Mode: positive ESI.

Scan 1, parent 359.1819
132.0811 7 C9H10N+
134.0958 100 C9H12N+
135.0979 12
145.0534 5
148.0748 5
150.0920 13 C9H12NO+
151.0396 5 C8H7O3+
161.1077 12 C10H13N2+ (loss of C6H14O7)
162.0914 9 C10H12NO+ (loss of C6H15NO6)
178.0848 7
191.1140 6
198.1140 11
216.1213 12
241.1348 5 C15H17N2O+ (loss of CH10O6)
257.1282 7 C15H17N2O2+ (loss of CH10O5)
275.1369 5
276.1421 5
287.1424 6
305.1483 18
306.1591 6
323.1604 29 C16H23N2O5+ (loss of 2 H2O)
324.1564 8
The ion is C16H27N2O7+. This ion alone may not settle the call. Retention 0.6 min.

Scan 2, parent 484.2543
222.1502 4 C13H20NO2+
258.1852 5 C17H24NO+
276.1861 4
286.1815 5 C18H24NO2+ (loss of C6H14O7)
304.1902 87 C18H26NO3+ (loss of C6H12O6)
305.1924 24
322.2014 100 C18H28NO4+ (loss of C6H10O5)
323.2061 29
484.2523 38 C24H38NO9+ (precursor)
Likely formula C24H37NO9 ([M+H]+, ion C24H38NO9+). Retention 0.8 min.

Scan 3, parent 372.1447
164.0701 13 C9H10NO2+
177.0793 6
178.0862 100 C10H12NO2+ (loss of C10H10O4)
179.0896 12
250.0587 5
265.0830 9
270.0871 8
279.0659 7 C17H11O4+ (loss of C3H11NO2)
280.0739 12 C17H12O4+•
281.0764 7
282.0932 5
283.0971 13 C17H15O4+ (loss of C3H7NO2)
285.1102 6
292.0731 5
293.0791 18
296.0677 12 C17H12O5+•
308.0700 16
311.0922 68 C18H15O5+ (loss of C2H7NO)
312.0951 15
313.1067 5 C18H17O5+ (loss of C2H5NO)
323.0932 18 C19H15O5+ (loss of CH7NO)
372.1449 35 C20H22NO6+ (precursor)
Likely formula C20H21NO6 ([M+H]+, ion C20H22NO6+). Retention 1.5 min.
Ranked candidates for C20H21NO6 [M+H]+: COc1ccc2c(c1OC)C(=O)OC2C1c2cc(O)c(O)cc2CCN1C (in silico) (0.20) | none of these (0.80)

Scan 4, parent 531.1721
117.0326 2
145.0278 16 C9H5O2+
146.0312 3
177.0549 100 C10H9O3+
178.0573 11
The ion is C23H31O14+. Retention 1.6 min.

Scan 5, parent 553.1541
145.0273 6
177.0543 23 C10H9O3+
178.0579 4
215.0521 4 C7H12NaO6+
361.0907 27 C16H18NaO8+ (loss of C7H12O6)
362.0908 7
379.0985 19
380.1003 4
391.1011 28 C17H20NaO9+ (loss of C6H10O5)
392.1047 4
507.1482 6 C22H28NaO12+ (loss of CH2O2)
535.1423 17 C23H28NaO13+ (loss of H2O)
536.1544 5
553.1525 100 C23H30NaO14+ (precursor)
Likely formula C23H30O14 ([M+Na]+, ion C23H30NaO14+). Retention 1.7 min.

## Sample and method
Source given for the study: food metagenome
Mass spectrometer: maXis
Method: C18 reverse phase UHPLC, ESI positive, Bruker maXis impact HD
Material: Tea_herbal
Food category: food_source_plant
Extract: ethanol-water (19:1)
Setting: solid material, frozen
Title: GFOP - Food - Beverage - Data set 1
Accession: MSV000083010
